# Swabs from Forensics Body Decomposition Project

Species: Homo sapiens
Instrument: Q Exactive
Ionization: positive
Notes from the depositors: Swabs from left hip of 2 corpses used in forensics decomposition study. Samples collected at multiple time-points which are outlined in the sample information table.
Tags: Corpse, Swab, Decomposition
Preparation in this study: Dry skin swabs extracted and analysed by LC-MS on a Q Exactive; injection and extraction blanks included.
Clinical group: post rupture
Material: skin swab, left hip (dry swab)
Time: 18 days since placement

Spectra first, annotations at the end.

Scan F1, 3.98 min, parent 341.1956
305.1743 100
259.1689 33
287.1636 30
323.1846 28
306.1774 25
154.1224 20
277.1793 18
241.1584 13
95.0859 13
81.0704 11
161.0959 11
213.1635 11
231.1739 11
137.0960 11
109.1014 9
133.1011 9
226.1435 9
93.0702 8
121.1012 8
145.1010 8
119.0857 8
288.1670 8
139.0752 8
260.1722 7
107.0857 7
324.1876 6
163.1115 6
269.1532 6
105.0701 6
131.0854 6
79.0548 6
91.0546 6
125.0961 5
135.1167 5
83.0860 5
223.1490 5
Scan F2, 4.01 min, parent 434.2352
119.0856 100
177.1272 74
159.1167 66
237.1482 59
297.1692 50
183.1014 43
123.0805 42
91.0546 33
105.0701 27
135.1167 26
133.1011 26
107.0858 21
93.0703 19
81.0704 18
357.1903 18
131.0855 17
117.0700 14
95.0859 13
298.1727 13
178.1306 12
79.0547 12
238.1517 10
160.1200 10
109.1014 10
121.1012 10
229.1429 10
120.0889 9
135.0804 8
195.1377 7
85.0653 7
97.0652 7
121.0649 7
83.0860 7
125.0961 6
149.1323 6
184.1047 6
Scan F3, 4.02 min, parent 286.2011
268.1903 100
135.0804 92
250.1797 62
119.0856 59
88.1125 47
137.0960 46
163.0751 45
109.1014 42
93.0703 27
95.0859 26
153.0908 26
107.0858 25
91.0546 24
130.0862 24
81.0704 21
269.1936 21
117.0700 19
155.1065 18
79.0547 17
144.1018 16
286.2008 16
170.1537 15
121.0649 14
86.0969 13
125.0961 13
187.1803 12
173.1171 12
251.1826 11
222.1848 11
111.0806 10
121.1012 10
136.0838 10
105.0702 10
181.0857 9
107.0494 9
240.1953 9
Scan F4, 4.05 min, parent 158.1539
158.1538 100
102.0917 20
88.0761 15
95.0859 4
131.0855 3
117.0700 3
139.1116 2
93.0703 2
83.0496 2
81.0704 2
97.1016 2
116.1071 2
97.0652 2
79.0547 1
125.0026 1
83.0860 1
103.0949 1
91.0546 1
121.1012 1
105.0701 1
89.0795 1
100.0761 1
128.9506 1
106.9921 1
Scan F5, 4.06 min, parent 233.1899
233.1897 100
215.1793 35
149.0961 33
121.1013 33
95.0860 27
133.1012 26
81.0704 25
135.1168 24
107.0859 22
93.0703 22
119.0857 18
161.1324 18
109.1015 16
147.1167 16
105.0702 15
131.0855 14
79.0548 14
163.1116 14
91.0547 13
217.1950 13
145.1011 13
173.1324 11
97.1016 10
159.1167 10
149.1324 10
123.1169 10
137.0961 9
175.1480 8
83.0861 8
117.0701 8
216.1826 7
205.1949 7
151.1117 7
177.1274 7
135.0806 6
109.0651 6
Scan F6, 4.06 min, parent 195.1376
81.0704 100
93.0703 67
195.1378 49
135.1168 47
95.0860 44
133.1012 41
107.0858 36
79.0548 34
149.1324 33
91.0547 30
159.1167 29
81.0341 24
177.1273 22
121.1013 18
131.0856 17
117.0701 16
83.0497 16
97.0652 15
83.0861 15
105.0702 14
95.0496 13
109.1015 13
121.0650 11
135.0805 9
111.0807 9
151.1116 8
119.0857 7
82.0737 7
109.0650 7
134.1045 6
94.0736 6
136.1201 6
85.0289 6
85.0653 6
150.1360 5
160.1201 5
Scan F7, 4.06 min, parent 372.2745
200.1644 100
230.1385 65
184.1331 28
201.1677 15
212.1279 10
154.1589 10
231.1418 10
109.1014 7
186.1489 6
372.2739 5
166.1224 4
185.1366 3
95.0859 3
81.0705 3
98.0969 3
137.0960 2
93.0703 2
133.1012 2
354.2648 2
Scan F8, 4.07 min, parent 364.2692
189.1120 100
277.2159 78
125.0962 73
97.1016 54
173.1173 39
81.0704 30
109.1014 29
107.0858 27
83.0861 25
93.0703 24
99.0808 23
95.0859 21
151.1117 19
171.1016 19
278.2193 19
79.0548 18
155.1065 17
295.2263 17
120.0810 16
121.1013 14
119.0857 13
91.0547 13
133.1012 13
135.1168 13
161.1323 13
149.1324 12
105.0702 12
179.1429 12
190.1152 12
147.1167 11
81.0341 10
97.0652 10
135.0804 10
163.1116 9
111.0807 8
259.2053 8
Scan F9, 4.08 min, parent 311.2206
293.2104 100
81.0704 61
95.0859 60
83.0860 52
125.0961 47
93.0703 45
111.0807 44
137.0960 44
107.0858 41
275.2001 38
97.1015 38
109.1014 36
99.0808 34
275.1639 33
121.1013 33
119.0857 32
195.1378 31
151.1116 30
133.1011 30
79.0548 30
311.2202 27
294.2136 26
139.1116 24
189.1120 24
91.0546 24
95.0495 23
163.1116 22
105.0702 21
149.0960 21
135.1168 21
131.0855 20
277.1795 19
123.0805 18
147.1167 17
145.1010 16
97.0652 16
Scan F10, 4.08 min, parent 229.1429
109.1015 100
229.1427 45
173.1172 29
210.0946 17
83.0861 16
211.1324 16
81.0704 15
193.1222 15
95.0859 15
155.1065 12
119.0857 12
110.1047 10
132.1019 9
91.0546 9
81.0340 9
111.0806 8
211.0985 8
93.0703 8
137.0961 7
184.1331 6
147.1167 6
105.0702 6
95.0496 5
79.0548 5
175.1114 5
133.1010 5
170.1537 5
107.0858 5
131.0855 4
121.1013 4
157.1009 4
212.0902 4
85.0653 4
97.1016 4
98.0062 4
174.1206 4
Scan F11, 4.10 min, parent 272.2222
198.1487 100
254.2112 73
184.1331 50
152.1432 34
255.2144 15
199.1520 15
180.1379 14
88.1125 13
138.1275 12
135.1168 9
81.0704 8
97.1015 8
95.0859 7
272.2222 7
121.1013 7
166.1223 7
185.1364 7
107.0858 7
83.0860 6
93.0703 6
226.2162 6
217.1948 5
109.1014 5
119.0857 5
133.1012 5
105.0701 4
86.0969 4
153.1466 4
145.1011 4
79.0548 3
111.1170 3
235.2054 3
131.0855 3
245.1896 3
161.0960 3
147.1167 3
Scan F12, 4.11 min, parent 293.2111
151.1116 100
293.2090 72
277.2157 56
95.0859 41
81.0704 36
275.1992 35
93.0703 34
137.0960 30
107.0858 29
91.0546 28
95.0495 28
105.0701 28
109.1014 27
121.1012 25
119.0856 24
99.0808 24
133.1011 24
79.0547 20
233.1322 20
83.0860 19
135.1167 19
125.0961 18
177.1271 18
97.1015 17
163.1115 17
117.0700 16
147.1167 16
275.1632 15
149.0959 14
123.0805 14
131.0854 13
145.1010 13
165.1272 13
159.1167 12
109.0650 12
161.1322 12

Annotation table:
F1 (341.1956): The ion is C18H29O6+.
Fragment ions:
323.1846: C18H27O5+ loss of H2O
305.1743: C18H25O4+ loss of 2 H2O
287.1636: C18H23O3+ loss of 3 H2O
277.1793: C17H25O3+ loss of CH2O2 + H2O
269.1532: C18H21O2+ loss of H8O4
259.1689: C17H23O2+ loss of CH6O4
241.1584: C17H21O+
231.1739: C16H23O+
223.1490: C17H19+
213.1635: C16H21+
163.1115: C11H15O+
161.0959: C11H13O+
145.1010: C11H13+
139.0752: C8H11O2+
137.0960: C9H13O+
135.1167: C10H15+
133.1011: C10H13+
131.0854: C10H11+
125.0961: C8H13O+
119.0857: C9H11+
109.1014: C8H13+
107.0857: C8H11+
105.0701: C8H9+
95.0859: C7H11+
93.0702: C7H9+
91.0546: C7H7+
83.0860: C6H11+
81.0704: C6H9+
79.0548: C6H7+
F2 (434.2352): Ion C20H36NO9+, likely [M+NH4]+ of C20H32O9; structure open. Class: Carboxylic acids and derivatives.
Fragment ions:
357.1903: C18H29O7+ loss of C2H7NO2
297.1692: C16H25O5+
237.1482: C14H21O3+
229.1429: C12H21O4+
195.1377: C12H19O2+
183.1014: C10H15O3+
177.1272: C12H17O+
159.1167: C12H15+
149.1323: C11H17+
135.1167: C10H15+
135.0804: C9H11O+
133.1011: C10H13+
131.0855: C10H11+
125.0961: C8H13O+
123.0805: C8H11O+
121.0649: C8H9O+
119.0856: C9H11+
117.0700: C9H9+
109.1014: C8H13+
107.0858: C8H11+
105.0701: C8H9+
97.0652: C6H9O+
95.0859: C7H11+
93.0703: C7H9+
91.0546: C7H7+
85.0653: C5H9O+
83.0860: C6H11+
81.0704: C6H9+
79.0547: C6H7+
F3 (286.2011): The ion is C15H28NO4+.
Fragment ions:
286.2008: C15H28NO4+ precursor
268.1903: C15H26NO3+ loss of H2O
250.1797: C15H24NO2+ loss of 2 H2O
240.1953: C14H26NO2+ loss of CH2O2
222.1848: C14H24NO+ loss of CH2O2 + H2O
173.1171: C9H17O3+
170.1537: C10H20NO+
155.1065: C9H15O2+
153.0908: C9H13O2+
144.1018: C7H14NO2+
137.0960: C9H13O+
135.0804: C9H11O+
130.0862: C6H12NO2+
125.0961: C8H13O+
121.0649: C8H9O+
119.0856: C9H11+
117.0700: C9H9+
111.0806: C7H11O+
109.1014: C8H13+
107.0858: C8H11+
107.0494: C7H7O+
105.0702: C8H9+
95.0859: C7H11+
93.0703: C7H9+
91.0546: C7H7+
88.1125: C5H14N+
86.0969: C5H12N+
81.0704: C6H9+
79.0547: C6H7+
F4 (158.1539): Ion C9H20NO+, likely [M+H]+ of C9H19NO; structure open.
Ranked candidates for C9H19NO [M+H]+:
Nonanamide, CCCCCCCCC(N)=O (30%)
something else (70%)
Fragment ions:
158.1538: C9H20NO+ precursor
116.1071: C6H14NO+ loss of C3H6
102.0917: C5H12NO+ loss of C4H8
97.1016: C7H13+ loss of C2H7NO
95.0859: C7H11+ loss of C2H9NO
88.0761: C4H10NO+ loss of C5H10
83.0860: C6H11+ loss of C3H9NO
83.0496: C5H7O+ loss of C4H13N
81.0704: C6H9+ loss of C3H11NO
79.0547: C6H7+ loss of C3H13NO
F5 (233.1899): The ion is C16H25O+.
Fragment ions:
233.1897: C16H25O+ precursor
215.1793: C16H23+ loss of H2O
205.1949: C15H25+ loss of CO
177.1274: C12H17O+ loss of C4H8
175.1480: C13H19+ loss of C3H6O
173.1324: C13H17+ loss of C3H8O
163.1116: C11H15O+ loss of C5H10
161.1324: C12H17+ loss of C4H8O
159.1167: C12H15+ loss of C4H10O
151.1117: C10H15O+ loss of C6H10
149.1324: C11H17+ loss of C5H8O
149.0961: C10H13O+ loss of C6H12
147.1167: C11H15+ loss of C5H10O
145.1011: C11H13+ loss of C5H12O
137.0961: C9H13O+ loss of C7H12
135.1168: C10H15+ loss of C6H10O
135.0806: C9H11O+ loss of C7H14
133.1012: C10H13+
131.0855: C10H11+
123.1169: C9H15+
119.0857: C9H11+
117.0701: C9H9+
109.1015: C8H13+
109.0651: C7H9O+
107.0859: C8H11+
105.0702: C8H9+
97.1016: C7H13+
95.0860: C7H11+
93.0703: C7H9+
91.0547: C7H7+
83.0861: C6H11+
81.0704: C6H9+
79.0548: C6H7+
F6 (195.1376): The ion is C12H19O2+. Co-elutes with F9, which gives this ion as a fragment: possibly formed in the source.
Fragment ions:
195.1378: C12H19O2+ precursor
177.1273: C12H17O+ loss of H2O
159.1167: C12H15+ loss of 2 H2O
151.1116: C10H15O+ loss of C2H4O
149.1324: C11H17+ loss of CH2O2
135.1168: C10H15+ loss of C2H4O2
135.0805: C9H11O+ loss of C3H8O
133.1012: C10H13+ loss of C2H6O2
131.0856: C10H11+ loss of C2H8O2
121.0650: C8H9O+ loss of C4H10O
119.0857: C9H11+ loss of C3H8O2
117.0701: C9H9+ loss of C3H10O2
111.0807: C7H11O+ loss of C5H8O
109.1015: C8H13+ loss of C4H6O2
109.0650: C7H9O+ loss of C5H10O
107.0858: C8H11+ loss of C4H8O2
105.0702: C8H9+ loss of C4H10O2
97.0652: C6H9O+ loss of C6H10O
95.0860: C7H11+
95.0496: C6H7O+
93.0703: C7H9+
91.0547: C7H7+
85.0653: C5H9O+
85.0289: C4H5O2+
83.0861: C6H11+
83.0497: C5H7O+
81.0704: C6H9+
81.0341: C5H5O+
79.0548: C6H7+
F7 (372.2745): Best ion formula, uncertain: C20H38NO5+.
Fragment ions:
372.2739: C20H38NO5+ precursor
230.1385: C11H20NO4+
212.1279: C11H18NO3+
200.1644: C11H22NO2+
186.1489: C10H20NO2+
184.1331: C10H18NO2+
166.1224: C10H16NO+
154.1589: C10H20N+
109.1014: C8H13+
F8 (364.2692): Ion C18H38NO6+, likely [M+NH4]+ of C18H34O6; structure open.
Fragment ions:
189.1120: C9H17O4+
179.1429: C12H19O+
173.1173: C9H17O3+
171.1016: C9H15O3+
163.1116: C11H15O+
161.1323: C12H17+
155.1065: C9H15O2+
151.1117: C10H15O+
149.1324: C11H17+
147.1167: C11H15+
135.1168: C10H15+
135.0804: C9H11O+
133.1012: C10H13+
125.0962: C8H13O+
119.0857: C9H11+
111.0807: C7H11O+
109.1014: C8H13+
107.0858: C8H11+
105.0702: C8H9+
99.0808: C6H11O+
97.1016: C7H13+
97.0652: C6H9O+
95.0859: C7H11+
93.0703: C7H9+
91.0547: C7H7+
83.0861: C6H11+
81.0704: C6H9+
81.0341: C5H5O+
79.0548: C6H7+
F9 (311.2206): The ion is C18H31O4+.
Fragment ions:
311.2202: C18H31O4+ precursor
293.2104: C18H29O3+ loss of H2O
277.1795: C17H25O3+ loss of CH6O
275.2001: C18H27O2+ loss of 2 H2O
195.1378: C12H19O2+
189.1120: C9H17O4+
163.1116: C11H15O+
151.1116: C10H15O+
149.0960: C10H13O+
147.1167: C11H15+
145.1010: C11H13+
139.1116: C9H15O+
137.0960: C9H13O+
135.1168: C10H15+
133.1011: C10H13+
131.0855: C10H11+
125.0961: C8H13O+
123.0805: C8H11O+
119.0857: C9H11+
111.0807: C7H11O+
109.1014: C8H13+
107.0858: C8H11+
105.0702: C8H9+
99.0808: C6H11O+
97.1015: C7H13+
97.0652: C6H9O+
95.0859: C7H11+
95.0495: C6H7O+
93.0703: C7H9+
91.0546: C7H7+
83.0860: C6H11+
81.0704: C6H9+
79.0548: C6H7+
F10 (229.1429): The ion is C12H21O4+.
Fragment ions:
229.1427: C12H21O4+ precursor
211.1324: C12H19O3+ loss of H2O
193.1222: C12H17O2+ loss of 2 H2O
175.1114: C12H15O+ loss of 3 H2O
173.1172: C9H17O3+ loss of C3H4O
157.1009: C12H13+ loss of H8O4
155.1065: C9H15O2+ loss of C3H6O2
147.1167: C11H15+ loss of CH6O4
137.0961: C9H13O+ loss of C3H8O3
133.1010: C10H13+ loss of C2H8O4
131.0855: C10H11+ loss of C2H10O4
119.0857: C9H11+
111.0806: C7H11O+
109.1015: C8H13+
107.0858: C8H11+
105.0702: C8H9+
95.0859: C7H11+
95.0496: C6H7O+
93.0703: C7H9+
91.0546: C7H7+
83.0861: C6H11+
81.0704: C6H9+
81.0340: C5H5O+
79.0548: C6H7+
F11 (272.2222): Ion C15H30NO3+, likely [M+H]+ of C15H29NO3; structure open.
Ranked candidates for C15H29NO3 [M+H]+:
CCCCCNC(=O)CCCCCCCCC(=O)O (in silico) (7%)
CCC(C)CNC(=O)CCCCCCCCC(=O)O (in silico) (5%)
CC(C)CCNC(=O)CCCCCCCCC(=O)O (in silico) (4%)
something else (84%)
Fragment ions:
272.2222: C15H30NO3+ precursor
254.2112: C15H28NO2+ loss of H2O
226.2162: C14H28NO+ loss of CH2O2
198.1487: C11H20NO2+ loss of C4H10O
184.1331: C10H18NO2+ loss of C5H12O
152.1432: C10H18N+
138.1275: C9H16N+
135.1168: C10H15+
133.1012: C10H13+
119.0857: C9H11+
109.1014: C8H13+
107.0858: C8H11+
105.0701: C8H9+
97.1015: C7H13+
95.0859: C7H11+
93.0703: C7H9+
88.1125: C5H14N+
86.0969: C5H12N+
83.0860: C6H11+
81.0704: C6H9+
F12 (293.2111): Unassigned.
